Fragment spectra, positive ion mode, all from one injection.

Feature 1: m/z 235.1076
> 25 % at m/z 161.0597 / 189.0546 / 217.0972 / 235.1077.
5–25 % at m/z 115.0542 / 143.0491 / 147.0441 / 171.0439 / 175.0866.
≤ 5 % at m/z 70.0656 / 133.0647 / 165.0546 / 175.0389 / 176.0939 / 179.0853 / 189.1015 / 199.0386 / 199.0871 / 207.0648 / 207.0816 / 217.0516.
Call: Composition C12H15N2O3+; not identified further. It comes off at 442 s.
Peaks:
- 115.0542 C9H7+
- 143.0491 C10H7O+ (loss of C2H8N2O2)
- 147.0441 C9H7O2+ (loss of C3H8N2O)
- 161.0597 C10H9O2+ (loss of C2H6N2O)
- 171.0439 C11H7O2+ (loss of CH8N2O)
- 175.0389 C10H7O3+ (loss of C2H8N2)
- 175.0866 C10H11N2O+ (loss of C2H4O2)
- 189.0546 C11H9O3+ (loss of CH6N2)
- 189.1015 C11H13N2O+ (loss of CH2O2)
- 217.0972 C12H13N2O2+ (loss of H2O)
- 235.1077 C12H15N2O3+ (precursor)

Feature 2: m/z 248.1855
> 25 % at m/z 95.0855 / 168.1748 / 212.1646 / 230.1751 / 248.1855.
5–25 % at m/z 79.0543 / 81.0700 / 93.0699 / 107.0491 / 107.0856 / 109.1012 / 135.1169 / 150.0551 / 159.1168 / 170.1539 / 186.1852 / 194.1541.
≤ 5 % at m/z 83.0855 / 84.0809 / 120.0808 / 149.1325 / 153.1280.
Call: Likely formula C12H25NO4 ([M+H]+, ion C12H26NO4+). It comes off at 445 s.
Peaks:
- 79.0543 C6H7+
- 81.0700 C6H9+
- 83.0855 C6H11+
- 84.0809 C5H10N+
- 93.0699 C7H9+
- 95.0855 C7H11+
- 107.0491 C7H7O+
- 107.0856 C8H11+
- 109.1012 C8H13+
- 135.1169 C10H15+
- 159.1168 C12H15+ (loss of H11NO4)
- 168.1748 C11H22N+ (loss of CH4O4)
- 170.1539 C10H20NO+ (loss of C2H6O3)
- 186.1852 C11H24NO+ (loss of CH2O3)
- 194.1541 C12H20NO+ (loss of 3 H2O)
- 212.1646 C12H22NO2+ (loss of 2 H2O)
- 230.1751 C12H24NO3+ (loss of H2O)
- 248.1855 C12H26NO4+ (precursor)

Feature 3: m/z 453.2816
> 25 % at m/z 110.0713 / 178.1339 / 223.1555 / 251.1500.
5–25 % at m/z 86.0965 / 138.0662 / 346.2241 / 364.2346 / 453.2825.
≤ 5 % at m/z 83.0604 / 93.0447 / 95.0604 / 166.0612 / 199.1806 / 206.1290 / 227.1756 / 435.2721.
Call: Likely formula C21H36N6O5 ([M+H]+, ion C21H37N6O5+). It comes off at 451 s.
Peaks:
- 86.0965 C5H12N+
- 95.0604 C5H7N2+
- 110.0713 C5H8N3+
- 138.0662 C6H8N3O+
- 178.1339 C10H16N3+
- 199.1806 C11H23N2O+
- 206.1290 C11H16N3O+
- 223.1555 C11H19N4O+
- 251.1500 C12H19N4O2+
- 346.2241 C18H28N5O2+
- 364.2346 C18H30N5O3+ (loss of C3H7NO2)
- 453.2825 C21H37N6O5+ (precursor)

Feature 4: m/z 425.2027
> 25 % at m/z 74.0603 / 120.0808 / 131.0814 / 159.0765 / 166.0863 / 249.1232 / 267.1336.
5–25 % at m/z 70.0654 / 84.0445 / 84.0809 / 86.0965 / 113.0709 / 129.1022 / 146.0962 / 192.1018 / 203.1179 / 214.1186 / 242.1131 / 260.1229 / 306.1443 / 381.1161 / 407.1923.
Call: Likely formula C19H28N4O7 ([M+H]+, ion C19H29N4O7+). It comes off at 456 s.
Ranked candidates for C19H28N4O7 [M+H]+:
- 11% CC(O)C(N)C(=O)NCC(=O)NC(C(=O)NC(Cc1ccccc1)C(=O)O)C(C)O (in silico)
- 4% CC(O)C(NC(=O)CN)C(=O)NC(C(=O)NC(Cc1ccccc1)C(=O)O)C(C)O (in silico)
- 85% other
Peaks:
- 70.0654 C4H8N+
- 74.0603 C3H8NO+
- 84.0445 C4H6NO+
- 84.0809 C5H10N+
- 86.0965 C5H12N+
- 113.0709 C5H9N2O+
- 120.0808 C8H10N+
- 129.1022 C6H13N2O+
- 131.0814 C5H11N2O2+
- 146.0962 C10H12N+
- 159.0765 C6H11N2O3+
- 166.0863 C9H12NO2+
- 192.1018 C11H14NO2+
- 203.1179 C12H15N2O+
- 214.1186 C9H16N3O3+
- 242.1131 C10H16N3O4+
- 249.1232 C13H17N2O3+
- 267.1336 C13H19N2O4+
- 306.1443 C15H20N3O4+
- 407.1923 C19H27N4O6+ (loss of H2O)

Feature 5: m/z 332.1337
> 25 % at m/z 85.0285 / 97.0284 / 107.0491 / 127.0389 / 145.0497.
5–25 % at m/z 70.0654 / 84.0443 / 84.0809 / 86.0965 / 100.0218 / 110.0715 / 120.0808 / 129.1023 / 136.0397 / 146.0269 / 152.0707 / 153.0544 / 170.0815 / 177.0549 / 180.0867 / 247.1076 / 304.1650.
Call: Likely formula C14H18O8 ([M+NH4]+, ion C14H22NO8+). It comes off at 459 s.
Ranked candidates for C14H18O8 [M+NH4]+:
- 24% O=C(O)Cc1ccc(OC2OC(CO)C(O)C(O)C2O)cc1
- 5% O=C(Cc1ccc(O)cc1)OC1OC(CO)C(O)C(O)C1O (in silico)
- 4% 2-Hydroxyphenylacetic acid O-b-glucoside, O=C(O)Cc1ccccc1OC1OC(CO)C(O)C(O)C1O
- 4% Mandelic acid O-Glucopyranoside, O=C(O)C(OC1OC(CO)C(O)C(O)C1O)c1ccccc1
- 63% other
Peaks:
- 85.0285 C4H5O2+
- 97.0284 C5H5O2+
- 107.0491 C7H7O+
- 127.0389 C6H7O3+
- 145.0497 C6H9O4+
- 152.0707 C8H10NO2+
- 153.0544 C8H9O3+
- 170.0815 C8H12NO3+
- 177.0549 C10H9O3+
- 180.0867 C6H14NO5+

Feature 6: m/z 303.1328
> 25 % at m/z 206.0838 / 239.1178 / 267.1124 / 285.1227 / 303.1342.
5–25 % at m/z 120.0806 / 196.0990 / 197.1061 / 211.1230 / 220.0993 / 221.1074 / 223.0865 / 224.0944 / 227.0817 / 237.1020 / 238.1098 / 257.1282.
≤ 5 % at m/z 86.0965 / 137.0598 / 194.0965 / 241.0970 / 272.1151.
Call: Composition C16H19N2O4+; not identified further. It comes off at 460 s.
Peaks:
- 120.0806 C8H10N+
- 196.0990 C13H12N2+•
- 206.0838 C14H10N2+•
- 211.1230 C14H15N2+ (loss of C2H4O4)
- 221.1074 C15H13N2+ (loss of CH6O4)
- 223.0865 C14H11N2O+ (loss of C2H8O3)
- 224.0944 C14H12N2O+•
- 227.0817 C13H11N2O2+ (loss of C3H8O2)
- 237.1020 C15H13N2O+ (loss of CH6O3)
- 238.1098 C15H14N2O+•
- 239.1178 C15H15N2O+ (loss of CH2O2 + H2O)
- 257.1282 C15H17N2O2+ (loss of CH2O2)
- 267.1124 C16H15N2O2+ (loss of 2 H2O)
- 285.1227 C16H17N2O3+ (loss of H2O)
- 303.1342 C16H19N2O4+ (precursor)

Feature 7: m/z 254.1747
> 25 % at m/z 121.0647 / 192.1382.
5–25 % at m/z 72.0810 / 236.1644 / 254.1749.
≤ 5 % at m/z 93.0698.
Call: Likely formula C14H23NO3 ([M+H]+, ion C14H24NO3+). Class: Phenols. It comes off at 460 s.
Peaks:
- 72.0810 C4H10N+
- 93.0698 C7H9+
- 121.0647 C8H9O+
- 192.1382 C12H18NO+ (loss of C2H6O2)
- 236.1644 C14H22NO2+ (loss of H2O)
- 254.1749 C14H24NO3+ (precursor)

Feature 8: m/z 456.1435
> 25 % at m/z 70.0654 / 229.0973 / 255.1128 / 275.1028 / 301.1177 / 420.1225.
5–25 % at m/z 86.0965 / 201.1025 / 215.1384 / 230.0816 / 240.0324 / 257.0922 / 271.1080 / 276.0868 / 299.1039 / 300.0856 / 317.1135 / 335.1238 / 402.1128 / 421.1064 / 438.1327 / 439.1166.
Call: Formula C19H25N3O8S ([M+H]+), rings plus double bonds: 9. No structure assigned. It comes off at 462 s.
Peaks:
- 70.0654 C4H8N+
- 86.0965 C5H12N+
- 201.1025 C12H13N2O+
- 215.1384 C10H19N2O3+
- 229.0973 C13H13N2O2+
- 230.0816 C13H12NO3+
- 240.0324 C10H10NO4S+
- 255.1128 C15H15N2O2+
- 257.0922 C14H13N2O3+
- 271.1080 C15H15N2O3+
- 275.1028 C14H15N2O4+
- 301.1177 C16H17N2O4+
- 317.1135 C16H17N2O5+
- 335.1238 C16H19N2O6+
- 402.1128 C19H20N3O5S+ (loss of 3 H2O)
- 420.1225 C19H22N3O6S+ (loss of 2 H2O)
- 421.1064 C19H21N2O7S+ (loss of H2O + NH3)
- 438.1327 C19H24N3O7S+ (loss of H2O)
- 439.1166 C19H23N2O8S+ (loss of NH3)

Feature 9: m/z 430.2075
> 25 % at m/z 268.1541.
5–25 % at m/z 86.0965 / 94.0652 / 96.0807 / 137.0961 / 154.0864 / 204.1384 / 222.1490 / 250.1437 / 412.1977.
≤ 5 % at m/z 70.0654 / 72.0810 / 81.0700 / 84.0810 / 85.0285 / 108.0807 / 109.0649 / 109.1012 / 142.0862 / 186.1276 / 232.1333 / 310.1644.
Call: Composition C20H32NO9+; not identified further. It comes off at 465 s.
Peaks:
- 70.0654 C4H8N+
- 81.0700 C6H9+
- 86.0965 C5H12N+
- 94.0652 C6H8N+
- 96.0807 C6H10N+
- 137.0961 C9H13O+
- 154.0864 C8H12NO2+
- 204.1384 C13H18NO+
- 222.1490 C13H20NO2+
- 250.1437 C14H20NO3+
- 268.1541 C14H22NO4+
- 412.1977 C20H30NO8+ (loss of H2O)

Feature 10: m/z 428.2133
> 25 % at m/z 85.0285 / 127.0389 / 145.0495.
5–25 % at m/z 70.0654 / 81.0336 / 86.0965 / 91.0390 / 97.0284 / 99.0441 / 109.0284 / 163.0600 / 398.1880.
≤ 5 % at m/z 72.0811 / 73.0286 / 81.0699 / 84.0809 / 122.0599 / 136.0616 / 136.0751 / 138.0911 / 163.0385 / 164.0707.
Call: Likely formula C17H30O11 ([M+NH4]+, ion C17H34NO11+). It comes off at 470 s.
Ranked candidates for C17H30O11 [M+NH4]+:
- 35% CC(C)=CCOC1OC(COC2OC(CO)C(O)C(O)C2O)C(O)C(O)C1O
- 3% Lentztrehalose B, CC(C)=CCOC1C(CO)OC(OC2OC(CO)C(O)C(O)C2O)C(O)C1O
- 62% other
Peaks:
- 81.0336 C5H5O+
- 85.0285 C4H5O2+
- 91.0390 C3H7O3+
- 97.0284 C5H5O2+
- 99.0441 C5H7O2+
- 109.0284 C6H5O2+
- 127.0389 C6H7O3+
- 145.0495 C6H9O4+
- 163.0600 C6H11O5+

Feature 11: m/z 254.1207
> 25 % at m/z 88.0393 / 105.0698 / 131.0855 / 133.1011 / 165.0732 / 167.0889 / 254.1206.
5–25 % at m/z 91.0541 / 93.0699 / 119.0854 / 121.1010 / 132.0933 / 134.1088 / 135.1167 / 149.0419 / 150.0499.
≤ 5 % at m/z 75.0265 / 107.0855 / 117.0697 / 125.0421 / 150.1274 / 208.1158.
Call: Composition C13H20NO2S+; not identified further. It comes off at 471 s.
Peaks:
- 88.0393 C3H6NO2+
- 91.0541 C7H7+
- 93.0699 C7H9+
- 105.0698 C8H9+
- 107.0855 C8H11+
- 117.0697 C9H9+
- 119.0854 C9H11+
- 121.1010 C9H13+
- 125.0421 C7H9S+
- 131.0855 C10H11+
- 132.0933 C10H12+•
- 133.1011 C10H13+
- 134.1088 C10H14+•
- 135.1167 C10H15+
- 149.0419 C9H9S+
- 150.1274 C10H16N+
- 165.0732 C10H13S+ (loss of C3H7NO2)
- 167.0889 C10H15S+ (loss of C3H5NO2)
- 208.1158 C12H18NS+ (loss of CH2O2)
- 254.1206 C13H20NO2S+ (precursor)

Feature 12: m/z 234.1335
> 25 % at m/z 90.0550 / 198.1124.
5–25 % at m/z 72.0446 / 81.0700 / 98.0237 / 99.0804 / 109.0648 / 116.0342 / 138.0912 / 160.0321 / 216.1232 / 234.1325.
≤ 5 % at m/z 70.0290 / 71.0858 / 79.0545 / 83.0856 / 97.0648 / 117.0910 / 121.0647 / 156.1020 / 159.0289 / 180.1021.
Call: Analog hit: pantothenic acid | CC(C)(CO)C(O)C(=O)NCCC(=O)O | [M+H]+ | delta +14.0157 | +CH2. 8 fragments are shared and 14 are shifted. So [M+H]+ of C10H19NO5. The formula is firmer than the structure. It comes off at 478 s.
Peaks:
- 70.0290 C3H4NO+
- 71.0858 C5H11+
- 72.0446 C3H6NO+
- 79.0545 C6H7+
- 81.0700 C6H9+
- 83.0856 C6H11+
- 90.0550 C3H8NO2+
- 97.0648 C6H9O+
- 98.0237 C4H4NO2+
- 99.0804 C6H11O+
- 109.0648 C7H9O+
- 116.0342 C4H6NO3+
- 117.0910 C6H13O2+
- 138.0912 C8H12NO+ (loss of C2H8O4)
- 156.1020 C8H14NO2+ (loss of C2H6O3)
- 198.1124 C10H16NO3+ (loss of 2 H2O)
- 216.1232 C10H18NO4+ (loss of H2O)
- 234.1325 C10H20NO5+ (precursor)

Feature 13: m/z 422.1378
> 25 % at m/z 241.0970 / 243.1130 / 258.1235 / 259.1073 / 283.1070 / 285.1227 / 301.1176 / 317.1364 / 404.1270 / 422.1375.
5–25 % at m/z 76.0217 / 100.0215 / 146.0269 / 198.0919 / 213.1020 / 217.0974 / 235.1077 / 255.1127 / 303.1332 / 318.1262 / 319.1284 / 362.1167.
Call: Composition C19H24N3O6S+; not identified further. It comes off at 480 s.
Peaks:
- 76.0217 C2H6NS+
- 100.0215 C4H6NS+
- 146.0269 C5H8NO2S+
- 198.0919 C13H12NO+
- 213.1020 C13H13N2O+
- 217.0974 C12H13N2O2+
- 235.1077 C12H15N2O3+
- 241.0970 C14H13N2O2+
- 243.1130 C14H15N2O2+
- 255.1127 C15H15N2O2+
- 258.1235 C14H16N3O2+
- 259.1073 C14H15N2O3+
- 283.1070 C16H15N2O3+
- 285.1227 C16H17N2O3+
- 301.1176 C16H17N2O4+
- 303.1332 C16H19N2O4+
- 317.1364 C16H19N3O4+•
- 318.1262 C16H20N3O2S+
- 319.1284 C16H19N2O5+
- 362.1167 C17H20N3O4S+ (loss of C2H4O2)
- 404.1270 C19H22N3O5S+ (loss of H2O)
- 422.1375 C19H24N3O6S+ (precursor)

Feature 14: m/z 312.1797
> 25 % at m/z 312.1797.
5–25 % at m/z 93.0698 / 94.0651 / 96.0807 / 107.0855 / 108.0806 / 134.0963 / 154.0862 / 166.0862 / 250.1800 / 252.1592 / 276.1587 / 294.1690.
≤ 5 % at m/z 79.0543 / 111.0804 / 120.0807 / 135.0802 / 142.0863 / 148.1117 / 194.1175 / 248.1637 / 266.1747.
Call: Composition C16H26NO5+; not identified further. It comes off at 480 s.
Peaks:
- 79.0543 C6H7+
- 93.0698 C7H9+
- 94.0651 C6H8N+
- 96.0807 C6H10N+
- 107.0855 C8H11+
- 108.0806 C7H10N+
- 111.0804 C7H11O+
- 120.0807 C8H10N+
- 134.0963 C9H12N+
- 135.0802 C9H11O+
- 142.0863 C7H12NO2+
- 148.1117 C10H14N+
- 154.0862 C8H12NO2+
- 166.0862 C9H12NO2+
- 194.1175 C11H16NO2+
- 248.1637 C15H22NO2+ (loss of CH2O2 + H2O)
- 250.1800 C15H24NO2+ (loss of CH2O3)
- 252.1592 C14H22NO3+ (loss of C2H4O2)
- 266.1747 C15H24NO3+ (loss of CH2O2)
- 276.1587 C16H22NO3+ (loss of 2 H2O)
- 294.1690 C16H24NO4+ (loss of H2O)
- 312.1797 C16H26NO5+ (precursor)

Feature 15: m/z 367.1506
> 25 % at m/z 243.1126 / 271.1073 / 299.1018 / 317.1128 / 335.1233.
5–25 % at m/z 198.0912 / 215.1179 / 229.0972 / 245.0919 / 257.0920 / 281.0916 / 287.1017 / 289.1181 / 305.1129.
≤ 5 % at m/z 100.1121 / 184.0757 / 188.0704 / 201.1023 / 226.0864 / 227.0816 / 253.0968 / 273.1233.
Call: Likely formula C17H22N2O7 ([M+H]+, ion C17H23N2O7+). It comes off at 484 s.
Peaks:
- 198.0912 C13H12NO+
- 201.1023 C12H13N2O+
- 215.1179 C13H15N2O+
- 226.0864 C14H12NO2+
- 229.0972 C13H13N2O2+
- 243.1126 C14H15N2O2+
- 245.0919 C13H13N2O3+
- 253.0968 C15H13N2O2+
- 257.0920 C14H13N2O3+
- 271.1073 C15H15N2O3+ (loss of C2H8O4)
- 273.1233 C15H17N2O3+ (loss of C2H6O4)
- 281.0916 C16H13N2O3+ (loss of CH10O4)
- 287.1017 C15H15N2O4+ (loss of C2H8O3)
- 289.1181 C15H17N2O4+ (loss of C2H6O3)
- 299.1018 C16H15N2O4+ (loss of CH8O3)
- 305.1129 C15H17N2O5+ (loss of C2H6O2)
- 317.1128 C16H17N2O5+ (loss of CH6O2)
- 335.1233 C16H19N2O6+ (loss of CH4O)

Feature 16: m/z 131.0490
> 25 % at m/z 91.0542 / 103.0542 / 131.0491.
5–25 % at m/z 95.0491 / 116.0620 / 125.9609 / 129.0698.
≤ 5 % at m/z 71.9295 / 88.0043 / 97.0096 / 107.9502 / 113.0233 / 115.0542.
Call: Composition C9H7O+; not identified further. It comes off at 486 s.
Ranked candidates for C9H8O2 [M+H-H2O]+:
- 30% Cinnamic acid, O=C(O)C=Cc1ccccc1
- 70% other
Peaks:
- 103.0542 C8H7+ (loss of CO)
- 131.0491 C9H7O+ (precursor)

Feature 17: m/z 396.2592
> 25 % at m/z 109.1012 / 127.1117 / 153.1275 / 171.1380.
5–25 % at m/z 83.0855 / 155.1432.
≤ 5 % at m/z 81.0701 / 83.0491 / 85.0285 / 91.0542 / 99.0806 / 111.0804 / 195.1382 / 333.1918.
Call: C18H38NO8+ fits the precursor and fragments; [M+NH4]+ of C18H34O8. Structure not assigned. It comes off at 487 s.
Peaks:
- 83.0855 C6H11+
- 91.0542 C7H7+
- 99.0806 C6H11O+
- 109.1012 C8H13+
- 127.1117 C8H15O+
- 153.1275 C10H17O+
- 155.1432 C10H19O+
- 171.1380 C10H19O2+

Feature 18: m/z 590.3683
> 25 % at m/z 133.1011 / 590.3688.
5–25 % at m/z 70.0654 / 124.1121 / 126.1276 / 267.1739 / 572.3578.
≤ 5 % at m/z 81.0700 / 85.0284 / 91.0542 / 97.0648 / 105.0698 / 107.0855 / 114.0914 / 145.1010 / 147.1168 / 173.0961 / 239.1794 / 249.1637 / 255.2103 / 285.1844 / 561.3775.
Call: Likely formula C33H51NO8 ([M+H]+, ion C33H52NO8+). It comes off at 496 s.
Ranked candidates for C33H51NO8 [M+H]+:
- 11% CC1CCC2(NC1)OC1CC3C4C(=O)C=C5CC(OC6OC(CO)C(O)C(O)C6O)CCC5(C)C4CCC3(C)C1C2C (in silico)
- 89% other
Peaks:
- 70.0654 C4H8N+
- 81.0700 C6H9+
- 85.0284 C4H5O2+
- 91.0542 C7H7+
- 97.0648 C6H9O+
- 105.0698 C8H9+
- 107.0855 C8H11+
- 114.0914 C6H12NO+
- 124.1121 C8H14N+
- 126.1276 C8H16N+
- 133.1011 C10H13+
- 145.1010 C11H13+
- 147.1168 C11H15+
- 173.0961 C12H13O+
- 239.1794 C18H23+
- 249.1637 C19H21+
- 255.2103 C19H27+
- 267.1739 C19H23O+
- 285.1844 C19H25O2+
- 572.3578 C33H50NO7+ (loss of H2O)
- 590.3688 C33H52NO8+ (precursor)

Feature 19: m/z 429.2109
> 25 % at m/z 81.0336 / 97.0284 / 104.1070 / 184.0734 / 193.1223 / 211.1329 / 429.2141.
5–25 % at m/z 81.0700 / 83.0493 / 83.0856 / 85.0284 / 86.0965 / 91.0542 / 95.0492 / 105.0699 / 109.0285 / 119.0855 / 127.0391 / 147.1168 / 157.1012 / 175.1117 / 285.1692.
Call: Formula C21H32O9 ([M+H]+), rings plus double bonds: 6. No structure assigned. It comes off at 500 s.
Peaks:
- 81.0336 C5H5O+
- 81.0700 C6H9+
- 83.0493 C5H7O+
- 83.0856 C6H11+
- 85.0284 C4H5O2+
- 91.0542 C7H7+
- 95.0492 C6H7O+
- 97.0284 C5H5O2+
- 105.0699 C8H9+
- 109.0285 C6H5O2+
- 119.0855 C9H11+
- 127.0391 C6H7O3+
- 147.1168 C11H15+
- 157.1012 C12H13+
- 175.1117 C12H15O+
- 184.0734 C9H12O4+•
- 193.1223 C12H17O2+
- 211.1329 C12H19O3+
- 285.1692 C15H25O5+
- 429.2141 C21H33O9+ (precursor)

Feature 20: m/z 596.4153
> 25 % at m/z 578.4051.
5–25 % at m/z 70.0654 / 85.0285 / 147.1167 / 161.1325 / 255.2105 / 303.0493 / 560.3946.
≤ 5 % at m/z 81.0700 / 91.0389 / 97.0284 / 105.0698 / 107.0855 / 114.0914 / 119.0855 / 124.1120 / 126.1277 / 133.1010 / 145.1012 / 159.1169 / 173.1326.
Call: Likely formula C33H57NO8 ([M+H]+, ion C33H58NO8+). It comes off at 501 s.
Ranked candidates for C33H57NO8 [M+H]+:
- 14% Jurubin, CC(CCC1(O)OC2CC3C4CCC5CC(N)CCC5(C)C4CCC3(C)C2C1C)COC1OC(CO)C(O)C(O)C1O
- 9% CC1CCC2(NC1)OC1CC3C4CCC5CC(OC(O)C(O)C(O)C(O)C(O)CO)CCC5(C)C4CCC3(C)C1C2C (in silico)
- 77% other
Peaks:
- 70.0654 C4H8N+
- 85.0285 C4H5O2+
- 91.0389 C3H7O3+
- 97.0284 C5H5O2+
- 114.0914 C6H12NO+
- 126.1277 C8H16N+
- 147.1167 C11H15+
- 159.1169 C12H15+
- 161.1325 C12H17+
- 255.2105 C19H27+
- 560.3946 C33H54NO6+ (loss of 2 H2O)
- 578.4051 C33H56NO7+ (loss of H2O)

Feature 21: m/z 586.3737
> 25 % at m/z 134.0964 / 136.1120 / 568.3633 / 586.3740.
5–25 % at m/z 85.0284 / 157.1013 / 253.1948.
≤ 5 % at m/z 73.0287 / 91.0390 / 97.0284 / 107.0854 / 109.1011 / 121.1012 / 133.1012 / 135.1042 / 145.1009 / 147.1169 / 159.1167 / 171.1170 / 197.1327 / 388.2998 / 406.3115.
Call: Composition C34H52NO7+; not identified further. Class: Steroids and steroid derivatives. It comes off at 506 s.
Peaks:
- 85.0284 C4H5O2+
- 91.0390 C3H7O3+
- 97.0284 C5H5O2+
- 109.1011 C8H13+
- 121.1012 C9H13+
- 133.1012 C10H13+
- 134.0964 C9H12N+
- 136.1120 C9H14N+
- 147.1169 C11H15+
- 157.1013 C12H13+
- 159.1167 C12H15+
- 253.1948 C19H25+
- 388.2998 C28H38N+
- 406.3115 C28H40NO+
- 568.3633 C34H50NO6+ (loss of H2O)
- 586.3740 C34H52NO7+ (precursor)

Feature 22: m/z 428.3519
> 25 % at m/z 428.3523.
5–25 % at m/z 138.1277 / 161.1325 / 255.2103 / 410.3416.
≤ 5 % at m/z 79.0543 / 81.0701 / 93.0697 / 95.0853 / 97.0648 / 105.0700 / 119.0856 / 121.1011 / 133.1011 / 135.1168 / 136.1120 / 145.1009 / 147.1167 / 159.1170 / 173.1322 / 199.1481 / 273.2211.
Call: Likely formula C28H45NO2 ([M+H]+, ion C28H46NO2+). It comes off at 506 s.
Peaks:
- 79.0543 C6H7+
- 81.0701 C6H9+
- 93.0697 C7H9+
- 95.0853 C7H11+
- 97.0648 C6H9O+
- 105.0700 C8H9+
- 119.0856 C9H11+
- 121.1011 C9H13+
- 133.1011 C10H13+
- 135.1168 C10H15+
- 136.1120 C9H14N+
- 138.1277 C9H16N+
- 145.1009 C11H13+
- 147.1167 C11H15+
- 159.1170 C12H15+
- 161.1325 C12H17+
- 173.1322 C13H17+
- 199.1481 C15H19+
- 255.2103 C19H27+
- 273.2211 C19H29O+
- 410.3416 C28H44NO+ (loss of H2O)
- 428.3523 C28H46NO2+ (precursor)

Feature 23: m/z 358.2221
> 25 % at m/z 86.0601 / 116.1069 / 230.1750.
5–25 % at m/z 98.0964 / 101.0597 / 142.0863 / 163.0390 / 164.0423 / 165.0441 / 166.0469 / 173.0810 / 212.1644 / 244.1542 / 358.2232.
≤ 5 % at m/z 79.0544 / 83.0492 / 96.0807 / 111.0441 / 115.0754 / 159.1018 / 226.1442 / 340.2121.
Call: Composition C18H32NO6+; not identified further. It comes off at 522 s.
Peaks:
- 86.0601 C4H8NO+
- 96.0807 C6H10N+
- 98.0964 C6H12N+
- 101.0597 C5H9O2+
- 111.0441 C6H7O2+
- 116.1069 C6H14NO+
- 142.0863 C7H12NO2+
- 163.0390 C9H7O3+
- 173.0810 C8H13O4+
- 212.1644 C12H22NO2+
- 226.1442 C12H20NO3+
- 230.1750 C12H24NO3+
- 244.1542 C12H22NO4+
- 340.2121 C18H30NO5+ (loss of H2O)
- 358.2232 C18H32NO6+ (precursor)

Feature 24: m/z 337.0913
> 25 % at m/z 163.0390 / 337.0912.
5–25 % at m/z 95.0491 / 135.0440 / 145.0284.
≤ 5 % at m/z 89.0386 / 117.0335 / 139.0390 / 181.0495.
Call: Likely formula C16H16O8 ([M+H]+, ion C16H17O8+). Class: Cinnamic acids and derivatives. It comes off at 524 s.
Ranked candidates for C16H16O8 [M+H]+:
- 14% Dactylifric acid, O=C(C=Cc1ccc(O)c(O)c1)OC1C=C(C(=O)O)CC(O)C1O
- 9% 3-Caffeoylquinic acid lactone, O=C(C=Cc1ccc(O)c(O)c1)OC1CC2(O)CC(OC2=O)C1O
- 7% 4-o-caffeoylshikimic acid, O=C(C=Cc1ccc(O)c(O)c1)OC1C(O)C=C(C(=O)O)CC1O
- 5% O=C(C=Cc1ccc(O)c(O)c1)OC12CC(O)C(O)C(C1)OC2=O
- 65% other
Peaks:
- 95.0491 C6H7O+
- 117.0335 C8H5O+
- 135.0440 C8H7O2+
- 145.0284 C9H5O2+
- 163.0390 C9H7O3+
- 337.0912 C16H17O8+ (precursor)

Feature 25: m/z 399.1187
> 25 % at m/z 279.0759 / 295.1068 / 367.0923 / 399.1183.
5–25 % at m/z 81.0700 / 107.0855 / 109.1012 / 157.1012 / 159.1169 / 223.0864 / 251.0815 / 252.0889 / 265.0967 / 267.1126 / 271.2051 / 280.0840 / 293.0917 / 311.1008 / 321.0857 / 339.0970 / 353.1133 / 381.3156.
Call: Ion formula probably C20H19N2O7+. It comes off at 525 s.
Peaks:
- 81.0700 C6H9+
- 107.0855 C8H11+
- 109.1012 C8H13+
- 157.1012 C12H13+
- 159.1169 C12H15+
- 223.0864 C14H11N2O+
- 251.0815 C15H11N2O2+
- 252.0889 C15H12N2O2+•
- 265.0967 C16H13N2O2+
- 267.1126 C16H15N2O2+
- 279.0759 C16H11N2O3+
- 280.0840 C16H12N2O3+•
- 293.0917 C17H13N2O3+
- 295.1068 C17H15N2O3+
- 321.0857 C18H13N2O4+ (loss of C2H6O3)
- 339.0970 C18H15N2O5+ (loss of C2H4O2)
- 353.1133 C19H17N2O5+ (loss of CH2O2)
- 367.0923 C19H15N2O6+ (loss of CH4O)
- 399.1183 C20H19N2O7+ (precursor)

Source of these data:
Organism: Solanum lycopersicum
MS platform: Q Exactive
Material: Seedling
Method: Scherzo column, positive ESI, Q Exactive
Time: 3 days post planting
Extract: methanol-water (1:1)
Project: Tomato Endophyte Positive Mode
Keywords: Tomato, Endophyte
